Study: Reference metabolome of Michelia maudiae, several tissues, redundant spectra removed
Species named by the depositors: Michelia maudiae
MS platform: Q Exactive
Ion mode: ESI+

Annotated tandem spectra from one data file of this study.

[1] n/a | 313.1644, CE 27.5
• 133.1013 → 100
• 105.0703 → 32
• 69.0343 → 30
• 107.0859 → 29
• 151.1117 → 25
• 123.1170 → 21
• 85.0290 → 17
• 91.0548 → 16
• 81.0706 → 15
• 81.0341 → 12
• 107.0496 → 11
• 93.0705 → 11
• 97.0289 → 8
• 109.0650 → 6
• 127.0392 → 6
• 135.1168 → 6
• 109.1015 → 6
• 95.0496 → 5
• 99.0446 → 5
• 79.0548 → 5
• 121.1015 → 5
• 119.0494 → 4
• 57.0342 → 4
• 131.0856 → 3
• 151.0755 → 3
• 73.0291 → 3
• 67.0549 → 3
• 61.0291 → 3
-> Composition C16H25O6+; not identified further.
Annotated peaks: m/z 69.0343 C4H5O+ | m/z 79.0548 C6H7+ | m/z 81.0341 C5H5O+ | m/z 81.0706 C6H9+ | m/z 85.0290 C4H5O2+ | m/z 91.0548 C7H7+ | m/z 93.0705 C7H9+ | m/z 95.0496 C6H7O+ | m/z 97.0289 C5H5O2+ | m/z 99.0446 C5H7O2+ | m/z 105.0703 C8H9+ | m/z 107.0496 C7H7O+ | m/z 107.0859 C8H11+ | m/z 109.0650 C7H9O+ | m/z 109.1015 C8H13+ | m/z 119.0494 C8H7O+ | m/z 121.1015 C9H13+ | m/z 123.1170 C9H15+ | m/z 127.0392 C6H7O3+ | m/z 133.1013 C10H13+ | m/z 135.1168 C10H15+ | m/z 151.1117 C10H15O+

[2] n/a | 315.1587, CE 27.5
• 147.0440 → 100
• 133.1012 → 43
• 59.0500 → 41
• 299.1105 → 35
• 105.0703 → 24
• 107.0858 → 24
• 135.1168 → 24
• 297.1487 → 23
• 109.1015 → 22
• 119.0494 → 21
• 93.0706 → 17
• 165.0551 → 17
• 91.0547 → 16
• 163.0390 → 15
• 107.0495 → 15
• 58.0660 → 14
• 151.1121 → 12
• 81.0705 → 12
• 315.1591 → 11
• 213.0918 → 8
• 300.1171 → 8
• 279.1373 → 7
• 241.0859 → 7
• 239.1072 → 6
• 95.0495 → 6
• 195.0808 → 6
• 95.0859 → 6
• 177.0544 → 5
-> Composition C19H23O4+; not identified further.
Annotated peaks: m/z 59.0500 C3H7O+ | m/z 81.0705 C6H9+ | m/z 91.0547 C7H7+ | m/z 93.0706 C7H9+ | m/z 95.0495 C6H7O+ | m/z 95.0859 C7H11+ | m/z 105.0703 C8H9+ | m/z 107.0495 C7H7O+ | m/z 107.0858 C8H11+ | m/z 109.1015 C8H13+ | m/z 119.0494 C8H7O+ | m/z 133.1012 C10H13+ | m/z 135.1168 C10H15+ | m/z 147.0440 C9H7O2+ | m/z 151.1121 C10H15O+ | m/z 163.0390 C9H7O3+ | m/z 165.0551 C9H9O3+ | m/z 177.0544 C10H9O3+ | m/z 195.0808 C14H11O+ | m/z 213.0918 C14H13O2+ | m/z 239.1072 C16H15O2+ (C3H8O2 lost) | m/z 241.0859 C15H13O3+ (C4H10O lost) | m/z 279.1373 C19H19O2+ (2 H2O lost) | m/z 297.1487 C19H21O3+ (H2O lost) | m/z 315.1591 C19H23O4+ (precursor)

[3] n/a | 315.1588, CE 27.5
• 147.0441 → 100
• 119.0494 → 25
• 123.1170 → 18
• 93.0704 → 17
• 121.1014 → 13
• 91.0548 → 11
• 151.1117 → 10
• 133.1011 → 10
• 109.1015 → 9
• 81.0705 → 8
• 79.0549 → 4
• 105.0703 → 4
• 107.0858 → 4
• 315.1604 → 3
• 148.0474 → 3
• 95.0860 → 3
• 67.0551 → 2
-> Composition C19H23O4+; not identified further. Likely class: Cinnamic acids and derivatives.
Annotated peaks: m/z 79.0549 C6H7+ | m/z 81.0705 C6H9+ | m/z 91.0548 C7H7+ | m/z 93.0704 C7H9+ | m/z 109.1015 C8H13+ | m/z 119.0494 C8H7O+ | m/z 121.1014 C9H13+ | m/z 123.1170 C9H15+ | m/z 133.1011 C10H13+ | m/z 147.0441 C9H7O2+ | m/z 151.1117 C10H15O+ | m/z 315.1604 C19H23O4+ (precursor)

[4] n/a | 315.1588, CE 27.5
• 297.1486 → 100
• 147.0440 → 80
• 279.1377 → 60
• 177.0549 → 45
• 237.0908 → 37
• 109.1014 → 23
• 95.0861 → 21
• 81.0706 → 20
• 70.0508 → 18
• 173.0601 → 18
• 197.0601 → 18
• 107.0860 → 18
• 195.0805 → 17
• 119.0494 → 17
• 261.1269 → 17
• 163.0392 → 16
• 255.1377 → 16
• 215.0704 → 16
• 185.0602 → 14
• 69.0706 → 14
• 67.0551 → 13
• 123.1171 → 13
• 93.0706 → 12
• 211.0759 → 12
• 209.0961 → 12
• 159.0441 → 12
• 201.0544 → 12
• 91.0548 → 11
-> Composition C19H23O4+; not identified further.
Annotated peaks: m/z 67.0551 C5H7+ | m/z 69.0706 C5H9+ | m/z 81.0706 C6H9+ | m/z 91.0548 C7H7+ | m/z 93.0706 C7H9+ | m/z 95.0861 C7H11+ | m/z 107.0860 C8H11+ | m/z 109.1014 C8H13+ | m/z 119.0494 C8H7O+ | m/z 123.1171 C9H15+ | m/z 147.0440 C9H7O2+ | m/z 159.0441 C10H7O2+ | m/z 163.0392 C9H7O3+ | m/z 173.0601 C11H9O2+ | m/z 177.0549 C10H9O3+ | m/z 185.0602 C12H9O2+ | m/z 195.0805 C14H11O+ | m/z 197.0601 C13H9O2+ | m/z 201.0544 C12H9O3+ | m/z 209.0961 C15H13O+ | m/z 211.0759 C14H11O2+ | m/z 215.0704 C13H11O3+ | m/z 237.0908 C16H13O2+ (C3H10O2 lost) | m/z 255.1377 C17H19O2+ (C2H4O2 lost) | m/z 261.1269 C19H17O+ (3 H2O lost) | m/z 279.1377 C19H19O2+ (2 H2O lost) | m/z 297.1486 C19H21O3+ (H2O lost)

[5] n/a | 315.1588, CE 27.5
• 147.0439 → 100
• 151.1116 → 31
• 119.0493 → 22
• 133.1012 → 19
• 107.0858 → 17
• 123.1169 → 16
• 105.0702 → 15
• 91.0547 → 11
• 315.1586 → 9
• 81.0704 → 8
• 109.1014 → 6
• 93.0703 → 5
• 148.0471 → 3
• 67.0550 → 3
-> Composition C19H23O4+; not identified further. Likely class: Cinnamic acids and derivatives.
Annotated peaks: m/z 81.0704 C6H9+ | m/z 91.0547 C7H7+ | m/z 93.0703 C7H9+ | m/z 105.0702 C8H9+ | m/z 107.0858 C8H11+ | m/z 109.1014 C8H13+ | m/z 119.0493 C8H7O+ | m/z 123.1169 C9H15+ | m/z 133.1012 C10H13+ | m/z 147.0439 C9H7O2+ | m/z 151.1116 C10H15O+ | m/z 315.1586 C19H23O4+ (precursor)

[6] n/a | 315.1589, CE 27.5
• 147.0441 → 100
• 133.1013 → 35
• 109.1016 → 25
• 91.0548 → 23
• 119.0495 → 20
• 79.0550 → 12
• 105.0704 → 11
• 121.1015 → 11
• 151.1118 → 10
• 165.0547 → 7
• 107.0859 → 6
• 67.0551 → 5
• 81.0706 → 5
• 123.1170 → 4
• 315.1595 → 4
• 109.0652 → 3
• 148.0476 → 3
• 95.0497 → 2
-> Composition C19H23O4+; not identified further. Likely class: Cinnamic acids and derivatives.
Annotated peaks: m/z 67.0551 C5H7+ | m/z 79.0550 C6H7+ | m/z 81.0706 C6H9+ | m/z 91.0548 C7H7+ | m/z 105.0704 C8H9+ | m/z 107.0859 C8H11+ | m/z 109.1016 C8H13+ | m/z 119.0495 C8H7O+ | m/z 121.1015 C9H13+ | m/z 133.1013 C10H13+ | m/z 147.0441 C9H7O2+ | m/z 151.1118 C10H15O+ | m/z 165.0547 C9H9O3+ | m/z 315.1595 C19H23O4+ (precursor)

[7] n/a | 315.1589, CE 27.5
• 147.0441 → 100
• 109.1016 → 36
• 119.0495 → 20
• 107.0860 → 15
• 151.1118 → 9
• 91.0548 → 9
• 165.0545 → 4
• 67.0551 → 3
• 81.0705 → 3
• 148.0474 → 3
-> Composition C19H23O4+; not identified further. Likely class: Cinnamic acids and derivatives.
Annotated peaks: m/z 91.0548 C7H7+ | m/z 107.0860 C8H11+ | m/z 109.1016 C8H13+ | m/z 119.0495 C8H7O+ | m/z 147.0441 C9H7O2+ | m/z 151.1118 C10H15O+

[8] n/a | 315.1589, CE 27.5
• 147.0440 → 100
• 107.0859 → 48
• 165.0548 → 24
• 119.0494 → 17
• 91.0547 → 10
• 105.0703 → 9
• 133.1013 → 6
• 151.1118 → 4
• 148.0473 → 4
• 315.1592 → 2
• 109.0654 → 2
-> Composition C19H23O4+; not identified further. Likely class: Cinnamic acids and derivatives.
Annotated peaks: m/z 91.0547 C7H7+ | m/z 105.0703 C8H9+ | m/z 107.0859 C8H11+ | m/z 119.0494 C8H7O+ | m/z 133.1013 C10H13+ | m/z 147.0440 C9H7O2+ | m/z 165.0548 C9H9O3+ | m/z 315.1592 C19H23O4+ (precursor)

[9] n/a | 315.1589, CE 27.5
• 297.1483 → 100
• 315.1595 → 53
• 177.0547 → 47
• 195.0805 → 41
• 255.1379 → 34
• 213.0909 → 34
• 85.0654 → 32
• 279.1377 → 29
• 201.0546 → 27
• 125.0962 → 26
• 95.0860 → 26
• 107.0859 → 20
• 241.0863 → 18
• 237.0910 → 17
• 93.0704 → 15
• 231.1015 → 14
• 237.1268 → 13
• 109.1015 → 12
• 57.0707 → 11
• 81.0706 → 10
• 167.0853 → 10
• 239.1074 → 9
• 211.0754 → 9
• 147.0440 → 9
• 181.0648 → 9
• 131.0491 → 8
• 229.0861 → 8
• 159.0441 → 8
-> Composition C19H23O4+; not identified further.
Annotated peaks: m/z 57.0707 C4H9+ | m/z 81.0706 C6H9+ | m/z 85.0654 C5H9O+ | m/z 93.0704 C7H9+ | m/z 95.0860 C7H11+ | m/z 107.0859 C8H11+ | m/z 109.1015 C8H13+ | m/z 125.0962 C8H13O+ | m/z 131.0491 C9H7O+ | m/z 147.0440 C9H7O2+ | m/z 159.0441 C10H7O2+ | m/z 167.0853 C13H11+ | m/z 177.0547 C10H9O3+ | m/z 181.0648 C13H9O+ | m/z 195.0805 C14H11O+ | m/z 201.0546 C12H9O3+ | m/z 211.0754 C14H11O2+ | m/z 213.0909 C14H13O2+ | m/z 229.0861 C14H13O3+ (C5H10O lost) | m/z 231.1015 C14H15O3+ (C5H8O lost) | m/z 237.0910 C16H13O2+ (C3H10O2 lost) | m/z 237.1268 C17H17O+ (C2H6O3 lost) | m/z 239.1074 C16H15O2+ (C3H8O2 lost) | m/z 241.0863 C15H13O3+ (C4H10O lost) | m/z 255.1379 C17H19O2+ (C2H4O2 lost) | m/z 279.1377 C19H19O2+ (2 H2O lost) | m/z 297.1483 C19H21O3+ (H2O lost) | m/z 315.1595 C19H23O4+ (precursor)

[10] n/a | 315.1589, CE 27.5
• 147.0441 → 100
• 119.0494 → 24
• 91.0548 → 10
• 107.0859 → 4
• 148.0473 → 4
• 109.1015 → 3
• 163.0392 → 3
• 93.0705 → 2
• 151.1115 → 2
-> Composition C19H23O4+; not identified further. Likely class: Cinnamic acids and derivatives.
Annotated peaks: m/z 91.0548 C7H7+ | m/z 107.0859 C8H11+ | m/z 119.0494 C8H7O+ | m/z 147.0441 C9H7O2+

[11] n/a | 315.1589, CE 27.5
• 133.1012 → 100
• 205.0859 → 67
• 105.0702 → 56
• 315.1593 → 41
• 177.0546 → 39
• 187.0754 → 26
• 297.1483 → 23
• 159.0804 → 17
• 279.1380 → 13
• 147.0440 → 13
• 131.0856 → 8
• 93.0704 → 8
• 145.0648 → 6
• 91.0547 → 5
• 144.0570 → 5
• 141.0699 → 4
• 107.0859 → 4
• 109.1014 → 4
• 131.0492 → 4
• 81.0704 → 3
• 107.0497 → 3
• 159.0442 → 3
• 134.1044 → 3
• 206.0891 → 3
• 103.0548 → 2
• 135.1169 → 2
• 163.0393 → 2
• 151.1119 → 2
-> Composition C19H23O4+; not identified further.
Annotated peaks: m/z 91.0547 C7H7+ | m/z 93.0704 C7H9+ | m/z 105.0702 C8H9+ | m/z 107.0859 C8H11+ | m/z 131.0856 C10H11+ | m/z 133.1012 C10H13+ | m/z 141.0699 C11H9+ | m/z 145.0648 C10H9O+ | m/z 147.0440 C9H7O2+ | m/z 159.0804 C11H11O+ | m/z 177.0546 C10H9O3+ | m/z 187.0754 C12H11O2+ | m/z 205.0859 C12H13O3+ | m/z 279.1380 C19H19O2+ (2 H2O lost) | m/z 297.1483 C19H21O3+ (H2O lost) | m/z 315.1593 C19H23O4+ (precursor)

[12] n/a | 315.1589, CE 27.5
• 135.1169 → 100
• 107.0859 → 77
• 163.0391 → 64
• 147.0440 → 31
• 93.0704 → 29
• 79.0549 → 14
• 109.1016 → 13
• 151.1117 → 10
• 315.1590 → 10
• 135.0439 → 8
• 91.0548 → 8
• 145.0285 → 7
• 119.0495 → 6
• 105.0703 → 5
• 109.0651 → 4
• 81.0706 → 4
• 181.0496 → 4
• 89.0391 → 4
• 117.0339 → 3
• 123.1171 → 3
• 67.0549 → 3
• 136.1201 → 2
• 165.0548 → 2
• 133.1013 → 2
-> Composition C19H23O4+; not identified further.
Annotated peaks: m/z 79.0549 C6H7+ | m/z 81.0706 C6H9+ | m/z 91.0548 C7H7+ | m/z 93.0704 C7H9+ | m/z 105.0703 C8H9+ | m/z 107.0859 C8H11+ | m/z 109.0651 C7H9O+ | m/z 109.1016 C8H13+ | m/z 119.0495 C8H7O+ | m/z 135.0439 C8H7O2+ | m/z 135.1169 C10H15+ | m/z 145.0285 C9H5O2+ | m/z 147.0440 C9H7O2+ | m/z 151.1117 C10H15O+ | m/z 163.0391 C9H7O3+ | m/z 315.1590 C19H23O4+ (precursor)

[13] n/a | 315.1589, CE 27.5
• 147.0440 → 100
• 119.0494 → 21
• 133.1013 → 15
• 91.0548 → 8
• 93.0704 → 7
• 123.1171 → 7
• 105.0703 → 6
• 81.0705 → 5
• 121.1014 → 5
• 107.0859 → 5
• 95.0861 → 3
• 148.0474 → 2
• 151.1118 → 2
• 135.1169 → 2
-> Composition C19H23O4+; not identified further. Likely class: Cinnamic acids and derivatives.
Annotated peaks: m/z 81.0705 C6H9+ | m/z 91.0548 C7H7+ | m/z 93.0704 C7H9+ | m/z 105.0703 C8H9+ | m/z 107.0859 C8H11+ | m/z 119.0494 C8H7O+ | m/z 121.1014 C9H13+ | m/z 123.1171 C9H15+ | m/z 133.1013 C10H13+ | m/z 147.0440 C9H7O2+

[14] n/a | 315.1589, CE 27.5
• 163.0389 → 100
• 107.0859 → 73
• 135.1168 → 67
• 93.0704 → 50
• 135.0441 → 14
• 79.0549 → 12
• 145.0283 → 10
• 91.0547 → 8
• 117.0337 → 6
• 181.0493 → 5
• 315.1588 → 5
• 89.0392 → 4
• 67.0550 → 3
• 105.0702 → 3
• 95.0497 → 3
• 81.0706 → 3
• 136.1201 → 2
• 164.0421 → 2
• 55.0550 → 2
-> Composition C19H23O4+; not identified further.
Annotated peaks: m/z 79.0549 C6H7+ | m/z 91.0547 C7H7+ | m/z 93.0704 C7H9+ | m/z 107.0859 C8H11+ | m/z 117.0337 C8H5O+ | m/z 135.0441 C8H7O2+ | m/z 135.1168 C10H15+ | m/z 145.0283 C9H5O2+ | m/z 163.0389 C9H7O3+ | m/z 181.0493 C9H9O4+ | m/z 315.1588 C19H23O4+ (precursor)

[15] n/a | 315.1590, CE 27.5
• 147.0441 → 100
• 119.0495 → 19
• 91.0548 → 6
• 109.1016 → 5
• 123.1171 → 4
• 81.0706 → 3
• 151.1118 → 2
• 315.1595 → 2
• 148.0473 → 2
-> Composition C19H23O4+; not identified further. Likely class: Cinnamic acids and derivatives.
Annotated peaks: m/z 91.0548 C7H7+ | m/z 109.1016 C8H13+ | m/z 119.0495 C8H7O+ | m/z 147.0441 C9H7O2+ | m/z 315.1595 C19H23O4+ (precursor)

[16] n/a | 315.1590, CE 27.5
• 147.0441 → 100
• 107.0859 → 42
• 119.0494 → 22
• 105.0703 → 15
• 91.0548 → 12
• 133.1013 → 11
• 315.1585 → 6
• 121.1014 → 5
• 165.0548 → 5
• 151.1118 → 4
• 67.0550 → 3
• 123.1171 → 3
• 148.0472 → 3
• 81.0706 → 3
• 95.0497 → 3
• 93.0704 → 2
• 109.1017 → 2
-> Composition C19H23O4+; not identified further. Likely class: Cinnamic acids and derivatives.
Annotated peaks: m/z 91.0548 C7H7+ | m/z 105.0703 C8H9+ | m/z 107.0859 C8H11+ | m/z 119.0494 C8H7O+ | m/z 121.1014 C9H13+ | m/z 133.1013 C10H13+ | m/z 147.0441 C9H7O2+ | m/z 151.1118 C10H15O+ | m/z 165.0548 C9H9O3+ | m/z 315.1585 C19H23O4+ (precursor)

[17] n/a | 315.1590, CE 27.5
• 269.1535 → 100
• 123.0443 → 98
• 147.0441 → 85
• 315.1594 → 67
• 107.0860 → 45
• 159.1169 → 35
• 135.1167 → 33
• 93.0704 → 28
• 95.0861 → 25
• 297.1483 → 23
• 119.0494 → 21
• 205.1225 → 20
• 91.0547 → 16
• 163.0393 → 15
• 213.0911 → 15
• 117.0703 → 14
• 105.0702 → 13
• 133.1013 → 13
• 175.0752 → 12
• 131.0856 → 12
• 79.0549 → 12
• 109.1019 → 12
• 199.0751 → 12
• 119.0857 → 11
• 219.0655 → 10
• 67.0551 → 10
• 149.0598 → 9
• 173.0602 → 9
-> Composition C19H23O4+; not identified further.
Annotated peaks: m/z 67.0551 C5H7+ | m/z 79.0549 C6H7+ | m/z 91.0547 C7H7+ | m/z 93.0704 C7H9+ | m/z 95.0861 C7H11+ | m/z 105.0702 C8H9+ | m/z 107.0860 C8H11+ | m/z 109.1019 C8H13+ | m/z 117.0703 C9H9+ | m/z 119.0494 C8H7O+ | m/z 119.0857 C9H11+ | m/z 123.0443 C7H7O2+ | m/z 131.0856 C10H11+ | m/z 133.1013 C10H13+ | m/z 135.1167 C10H15+ | m/z 147.0441 C9H7O2+ | m/z 149.0598 C9H9O2+ | m/z 159.1169 C12H15+ | m/z 163.0393 C9H7O3+ | m/z 173.0602 C11H9O2+ | m/z 175.0752 C11H11O2+ | m/z 199.0751 C13H11O2+ | m/z 205.1225 C13H17O2+ | m/z 213.0911 C14H13O2+ | m/z 219.0655 C12H11O4+ (C7H12 lost) | m/z 269.1535 C18H21O2+ (CH2O2 lost) | m/z 297.1483 C19H21O3+ (H2O lost) | m/z 315.1594 C19H23O4+ (precursor)

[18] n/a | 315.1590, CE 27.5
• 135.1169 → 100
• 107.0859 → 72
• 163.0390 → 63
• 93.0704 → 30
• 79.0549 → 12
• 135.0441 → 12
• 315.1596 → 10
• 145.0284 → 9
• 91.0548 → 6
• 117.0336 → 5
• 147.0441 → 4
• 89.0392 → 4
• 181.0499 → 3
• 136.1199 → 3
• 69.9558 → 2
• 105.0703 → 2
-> Composition C19H23O4+; not identified further.
Annotated peaks: m/z 79.0549 C6H7+ | m/z 91.0548 C7H7+ | m/z 93.0704 C7H9+ | m/z 107.0859 C8H11+ | m/z 117.0336 C8H5O+ | m/z 135.0441 C8H7O2+ | m/z 135.1169 C10H15+ | m/z 145.0284 C9H5O2+ | m/z 147.0441 C9H7O2+ | m/z 163.0390 C9H7O3+ | m/z 315.1596 C19H23O4+ (precursor)

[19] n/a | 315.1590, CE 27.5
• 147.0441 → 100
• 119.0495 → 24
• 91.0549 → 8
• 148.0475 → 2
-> Composition C19H23O4+; not identified further. Likely class: Cinnamic acids and derivatives.
Annotated peaks: m/z 91.0549 C7H7+ | m/z 119.0495 C8H7O+ | m/z 147.0441 C9H7O2+

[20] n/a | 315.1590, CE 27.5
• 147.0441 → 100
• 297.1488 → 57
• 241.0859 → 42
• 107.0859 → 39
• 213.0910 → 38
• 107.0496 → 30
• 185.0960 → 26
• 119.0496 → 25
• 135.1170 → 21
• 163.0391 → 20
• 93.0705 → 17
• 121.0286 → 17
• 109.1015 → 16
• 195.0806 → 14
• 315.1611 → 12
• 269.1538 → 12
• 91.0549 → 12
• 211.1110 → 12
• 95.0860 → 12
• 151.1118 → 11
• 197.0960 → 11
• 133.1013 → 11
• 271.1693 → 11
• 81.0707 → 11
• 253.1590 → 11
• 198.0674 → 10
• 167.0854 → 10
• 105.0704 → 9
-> Composition C19H23O4+; not identified further.
Annotated peaks: m/z 81.0707 C6H9+ | m/z 91.0549 C7H7+ | m/z 93.0705 C7H9+ | m/z 95.0860 C7H11+ | m/z 105.0704 C8H9+ | m/z 107.0496 C7H7O+ | m/z 107.0859 C8H11+ | m/z 109.1015 C8H13+ | m/z 119.0496 C8H7O+ | m/z 121.0286 C7H5O2+ | m/z 133.1013 C10H13+ | m/z 135.1170 C10H15+ | m/z 147.0441 C9H7O2+ | m/z 151.1118 C10H15O+ | m/z 163.0391 C9H7O3+ | m/z 167.0854 C13H11+ | m/z 185.0960 C13H13O+ | m/z 195.0806 C14H11O+ | m/z 197.0960 C14H13O+ | m/z 213.0910 C14H13O2+ | m/z 241.0859 C15H13O3+ (C4H10O lost) | m/z 253.1590 C18H21O+ (CH2O3 lost) | m/z 269.1538 C18H21O2+ (CH2O2 lost) | m/z 271.1693 C18H23O2+ (CO2 lost) | m/z 297.1488 C19H21O3+ (H2O lost) | m/z 315.1611 C19H23O4+ (precursor)
